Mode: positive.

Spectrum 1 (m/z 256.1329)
256.133 (100, precursor), 214.123 (29, C14H16NO+), 200.070 (10, C12H10NO2+), 196.112 (7, C14H14N+), 158.060 (6, C10H8NO+), 156.081 (6, C11H10N+), 146.060 (63, C9H8NO+), 144.081 (6, C10H10N+), 130.065 (13, C9H8N+), 118.065 (6, C8H8N+)
Assignment: The ion is C16H18NO2+. Confidence 0.98. Observed at 6.2 min.

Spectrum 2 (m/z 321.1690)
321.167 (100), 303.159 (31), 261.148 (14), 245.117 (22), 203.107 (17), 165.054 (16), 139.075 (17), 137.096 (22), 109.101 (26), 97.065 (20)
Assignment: Unassigned. Observed at 6.3 min.

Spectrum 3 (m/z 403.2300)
403.229 (100, precursor), 385.163 (4), 331.209 (88, C15H32NaO6+), 279.146 (4)
Assignment: Ion C18H36NaO8+, likely [M+Na]+ of C18H36O8; structure open. Likely class: Carboxylic acids and derivatives. Confidence 0.94. Observed at 6.3 min.
Structure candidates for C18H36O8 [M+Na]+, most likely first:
0.27 CCC(C)COCCOCCOCCOCCOCCOCCC(=O)O
0.22 CCCCCOCCOCCOCCOCCOCCOCCC(=O)O
0.05 CC(O)COC(C)COC(C)COC(C)COC(C)COCCC(=O)O
0.46 none of these

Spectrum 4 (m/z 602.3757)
358.197 (15, C16H28N3O6+), 340.186 (38, C16H26N3O5+), 322.176 (21, C16H24N3O4+), 227.175 (17, C12H23N2O2+), 227.102 (47, C10H15N2O4+), 209.092 (49, C10H13N2O3+), 199.180 (26, C11H23N2O+), 116.071 (13, C5H10NO2+), 98.060 (11, C5H8NO+), 86.097 (100, C5H12N+)
Assignment: Ion C28H52N5O9+, likely [M+H]+ of C28H51N5O9; structure open. Likely class: Carboxylic acids and derivatives. Confidence 0.97. Observed at 6.3 min.

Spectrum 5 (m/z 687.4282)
556.334 (17, C26H46N5O8+), 443.250 (28, C20H35N4O7+), 425.240 (37), 330.166 (37, C14H24N3O6+), 312.155 (29, C14H22N3O5+), 302.171 (23, C13H24N3O5+), 199.181 (22, C11H23N2O+), 184.097 (100, C9H14NO3+), 86.097 (33, C5H12N+), 84.081 (67, C5H10N+)
Assignment: Ion C32H59N6O10+, likely [M+H]+ of C32H58N6O10; structure open. Confidence 0.97. Observed at 6.3 min.

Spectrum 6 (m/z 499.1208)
499.121 (100, precursor), 267.086 (13, C13H15O6+), 237.076 (37, C12H13O5+), 193.050 (76, C10H9O4+), 149.023 (25, C8H5O3+)
Assignment: Ion C23H24NaO11+, likely [M+Na]+ of C23H24O11; structure open. Confidence 0.98. Observed at 6.4 min.
Structure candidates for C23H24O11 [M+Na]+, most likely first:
0.07 O=C(OCCO)c1ccc(C(=O)OCCOC(=O)c2ccc(C(=O)OCC(O)CO)cc2)cc1 (in silico)
0.07 O=C(OCCO)c1ccccc1C(=O)OCCOC(=O)c1ccccc1C(=O)OCC(O)CO (in silico)
0.86 none of these

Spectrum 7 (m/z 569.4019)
569.402 (82, precursor), 551.387 (14), 541.405 (12), 328.224 (14, C16H30N3O4+), 215.139 (19, C10H19N2O3+), 199.180 (15, C11H23N2O+), 197.165 (38, C11H21N2O+), 129.103 (18, C6H13N2O+), 86.097 (42, C5H12N+), 84.081 (100, C5H10N+)
Assignment: Ion C28H53N6O6+, likely [M+H]+ of C28H52N6O6; structure open. Confidence 0.99. Observed at 6.4 min.

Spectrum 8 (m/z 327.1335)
327.133 (100, precursor), 310.107 (36, C18H16NO4+), 309.123 (33), 282.112 (39, C17H16NO3+), 281.128 (34, C17H17N2O2+), 266.118 (31, C17H16NO2+), 238.123 (42, C16H16NO+), 237.138 (18, C16H17N2+), 236.107 (21, C16H14NO+), 223.099 (17, C15H13NO+•)
Assignment: The ion is C18H19N2O4+. Confidence 0.99. Observed at 6.5 min.

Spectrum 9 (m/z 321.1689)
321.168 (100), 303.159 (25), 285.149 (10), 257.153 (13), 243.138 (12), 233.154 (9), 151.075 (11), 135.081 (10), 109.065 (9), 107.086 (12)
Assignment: Unknown. Observed at 6.5 min.

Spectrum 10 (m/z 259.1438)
259.146 (41, precursor), 244.121 (28, C14H16N2O2+•), 242.117 (39, C15H16NO2+), 241.133 (9, C15H17N2O+), 214.123 (100, C14H16NO+), 203.082 (16, C11H11N2O2+), 200.107 (39, C13H14NO+), 173.071 (10, C10H9N2O+), 158.060 (8, C10H8NO+), 146.060 (13, C9H8NO+)
Assignment: Ion C15H19N2O2+, likely [M+H]+ of C15H18N2O2; structure open. Confidence 0.79. Observed at 6.6 min.

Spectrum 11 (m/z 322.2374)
322.237 (100, precursor), 304.227 (80, C19H30NO2+), 286.217 (32, C19H28NO+), 258.222 (32, C18H28N+), 229.195 (30, C17H25+), 149.132 (35, C11H17+), 147.117 (33, C11H15+), 135.117 (71, C10H15+), 120.081 (33, C8H10N+), 95.086 (28, C7H11+)
Assignment: Ion C19H32NO3+, likely [M+H]+ of C19H31NO3; structure open. Confidence 0.72. Observed at 6.6 min.

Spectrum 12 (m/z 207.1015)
207.101 (11, precursor), 189.127 (12), 179.107 (100, C11H15O2+), 163.112 (6, C11H15O+), 151.112 (6, C10H15O+), 151.075 (12, C9H11O2+), 147.117 (13), 105.070 (7, C8H9+), 95.086 (6, C7H11+), 81.071 (7)
Assignment: The ion is C12H15O3+. Confidence 1.00. Observed at 6.6 min.

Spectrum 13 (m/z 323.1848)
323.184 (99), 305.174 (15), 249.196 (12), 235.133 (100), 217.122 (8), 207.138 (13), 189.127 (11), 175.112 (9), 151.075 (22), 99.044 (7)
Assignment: No confident match or formula. Observed at 6.6 min.

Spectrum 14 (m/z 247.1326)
247.133 (35, precursor), 229.122 (4), 205.122 (9, C13H17O2+), 201.127 (3), 187.112 (4), 163.075 (5, C10H11O2+), 159.117 (3), 124.087 (5), 109.029 (100, C6H5O2+)
Assignment: The ion is C15H19O3+. Confidence 1.00. Observed at 6.6 min.

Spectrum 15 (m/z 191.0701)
191.070 (100, precursor), 163.112 (23), 163.075 (42, C10H11O2+), 162.068 (27, C10H10O2+•), 145.101 (39), 135.081 (60, C9H11O+), 119.086 (21, C9H11+), 117.070 (27, C9H9+), 107.086 (46, C8H11+), 91.055 (29, C7H7+)
Assignment: The ion is C11H11O3+. Confidence 1.00. Observed at 6.7 min.

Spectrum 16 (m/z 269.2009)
269.201 (11, precursor), 226.146 (100, C15H18N2+•), 211.123 (18, C14H15N2+)
Assignment: Ion C18H25N2+, likely [M+H]+ of C18H24N2; structure open. Confidence 1.00. Observed at 6.7 min.
Structure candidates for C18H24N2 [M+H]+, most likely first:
0.22 4-N-phenyl-1-N,4-N-di(propan-2-yl)benzene-1,4-diamine, CC(C)Nc1ccc(N(c2ccccc2)C(C)C)cc1
0.03 N-propan-2-yl-4-[4-(propan-2-ylamino)phenyl]aniline, CC(C)Nc1ccc(-c2ccc(NC(C)C)cc2)cc1
0.75 none of these

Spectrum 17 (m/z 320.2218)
320.223 (100, precursor), 302.211 (55, C19H28NO2+), 274.216 (68, C18H28NO+), 229.195 (63, C17H25+), 175.148 (22, C13H19+), 159.117 (28, C12H15+), 147.117 (23, C11H15+), 145.101 (71, C11H13+), 135.117 (22, C10H15+), 133.101 (32, C10H13+)
Assignment: Ion C19H30NO3+, likely [M+H]+ of C19H29NO3; structure open. Confidence 0.84. Observed at 6.8 min.
Structure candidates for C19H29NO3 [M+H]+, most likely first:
0.15 CC12CCC(=O)NC1CCC1C2CCC2(C)C(C(=O)O)CCC12
0.85 none of these

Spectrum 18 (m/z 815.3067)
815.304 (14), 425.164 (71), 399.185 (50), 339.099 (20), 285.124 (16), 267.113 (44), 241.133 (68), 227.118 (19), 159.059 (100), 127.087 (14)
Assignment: Unassigned. Observed at 6.8 min.

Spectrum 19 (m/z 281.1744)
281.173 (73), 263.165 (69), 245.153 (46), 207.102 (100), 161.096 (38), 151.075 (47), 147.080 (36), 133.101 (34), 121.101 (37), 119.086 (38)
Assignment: No confident match or formula. Observed at 6.9 min.

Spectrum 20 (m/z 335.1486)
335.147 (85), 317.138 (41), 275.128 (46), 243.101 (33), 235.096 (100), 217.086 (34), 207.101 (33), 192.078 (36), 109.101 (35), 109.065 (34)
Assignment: Unknown. Observed at 7.0 min.

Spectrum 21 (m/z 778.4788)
347.206 (5), 303.181 (10, C15H27O6+), 259.154 (16, C13H23O5+), 241.144 (4), 215.128 (100, C11H19O4+), 133.086 (14, C6H13O3+), 125.096 (6, C8H13O+), 97.102 (5, C7H13+), 89.060 (25, C4H9O2+), 87.044 (4)
Assignment: Ion C35H72NO17+, likely [M+NH4]+ of C35H68O17; structure open. Confidence 0.99. Observed at 7.0 min.
Structure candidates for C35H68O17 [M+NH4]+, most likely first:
0.22 O=C(O)CCCCCCCC(=O)OCCOCCOCCOCCOCCOCCOCCOCCOCCOCCOCCOCCOCCO (in silico)
0.78 none of these

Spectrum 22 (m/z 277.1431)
277.143 (100, precursor), 259.133 (47, C16H19O3+), 241.122 (16, C16H17O2+), 231.138 (29, C15H19O2+), 217.122 (35, C14H17O2+), 213.127 (22, C15H17O+), 189.127 (18, C13H17O+), 138.055 (17), 123.044 (25), 119.086 (19, C9H11+)
Assignment: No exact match. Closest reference: parthenolide, C=C1C(=O)OC2C1CCC(C)=CCCC1(C)OC21 ([M+H]+ 249.1485), shifted by +27.9949 (+CO). So [M+H]+ of C16H20O4. The formula is firmer than the structure. Observed at 7.0 min.

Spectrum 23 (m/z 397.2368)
397.239 (100, precursor), 217.122 (9, C14H17O2+), 207.139 (9, C13H19O2+), 199.111 (11, C14H15O+), 171.117 (20, C13H15+), 165.091 (9, C10H13O2+), 151.075 (17, C9H11O2+), 145.101 (10, C11H13+), 131.085 (9, C10H11+), 119.086 (9, C9H11+)
Assignment: The ion is C25H33O4+. Confidence 1.00. Observed at 7.1 min.

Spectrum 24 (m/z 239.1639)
239.164 (40, precursor), 221.154 (67, C14H21O2+), 193.159 (82, C13H21O+), 175.148 (29, C13H19+), 165.091 (34, C10H13O2+), 137.096 (35, C9H13O+), 125.096 (100, C8H13O+), 123.081 (37, C8H11O+), 109.101 (66, C8H13+), 97.065 (40, C6H9O+)
Assignment: Ion C14H23O3+, likely [M+H]+ of C14H22O3; structure open. Confidence 0.70. Observed at 7.1 min.

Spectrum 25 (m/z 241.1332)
241.133 (100, precursor), 229.109 (4), 223.123 (12, C15H15N2+), 212.107 (3, C14H14NO+), 210.091 (1, C14H12NO+), 197.120 (9, C14H15N+•), 169.076 (2, C11H9N2+), 168.068 (1), 161.047 (1), 155.060 (11, C10H7N2+)
Assignment: Ion C15H17N2O+, likely [M+H]+ of C15H16N2O; structure open. Confidence 0.88. Observed at 7.1 min.

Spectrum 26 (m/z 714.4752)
579.385 (15), 427.291 (18), 314.207 (62, C15H28N3O4+), 296.197 (14, C15H26N3O3+), 269.187 (16, C14H25N2O3+), 215.139 (100, C10H19N2O3+), 213.160 (29, C11H21N2O2+), 187.144 (79, C9H19N2O2+), 143.118 (14, C7H15N2O+), 86.097 (23, C5H12N+)
Assignment: Ion C34H64N7O9+, likely [M+H]+ of C34H63N7O9; structure open. Confidence 0.98. Observed at 7.1 min.

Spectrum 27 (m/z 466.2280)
431.223 (22), 259.117 (35), 245.138 (60, C12H21O5+), 191.091 (16, C8H15O5+), 187.096 (20, C9H15O4+), 173.081 (30, C8H13O4+), 155.070 (100, C8H11O3+), 111.045 (22, C6H7O2+), 105.055 (14, C4H9O3+), 87.045 (65, C4H7O2+)
Assignment: Ion C20H36NO11+, likely [M+NH4]+ of C20H32O11; structure open. Confidence 0.97. Observed at 7.2 min.
Structure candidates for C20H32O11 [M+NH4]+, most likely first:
0.34 CC(O)CC(=O)OC(C)CC(=O)OC(C)CC(=O)OC(C)CC(=O)OC(C)CC(=O)O
0.66 none of these

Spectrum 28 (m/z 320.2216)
302.211 (39, C19H28NO2+), 260.201 (100, C17H26NO+), 225.164 (5, C17H21+), 143.086 (9, C11H11+), 141.069 (5, C11H9+), 131.086 (9, C10H11+), 129.070 (6, C10H9+), 120.081 (14, C8H10N+), 117.070 (32, C9H9+), 91.055 (8, C7H7+)
Assignment: Ion C19H30NO3+, likely [M+H]+ of C19H29NO3; structure open. Confidence 0.91. Observed at 7.2 min.

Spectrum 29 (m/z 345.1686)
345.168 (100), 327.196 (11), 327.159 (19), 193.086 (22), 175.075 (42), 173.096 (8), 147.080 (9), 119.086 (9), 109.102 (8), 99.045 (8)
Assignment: Unassigned. Observed at 7.3 min.

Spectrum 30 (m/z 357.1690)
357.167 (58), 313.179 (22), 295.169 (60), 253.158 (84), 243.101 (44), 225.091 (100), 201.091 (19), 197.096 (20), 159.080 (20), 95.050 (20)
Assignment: Not annotated. Observed at 7.3 min.

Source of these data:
Source given for the study: environmental samples
Acquired on: Q Exactive
Preparation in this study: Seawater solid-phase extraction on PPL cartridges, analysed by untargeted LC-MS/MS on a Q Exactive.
Extract: PPL solid-phase extraction
Material: coastal sea water DOM
Project: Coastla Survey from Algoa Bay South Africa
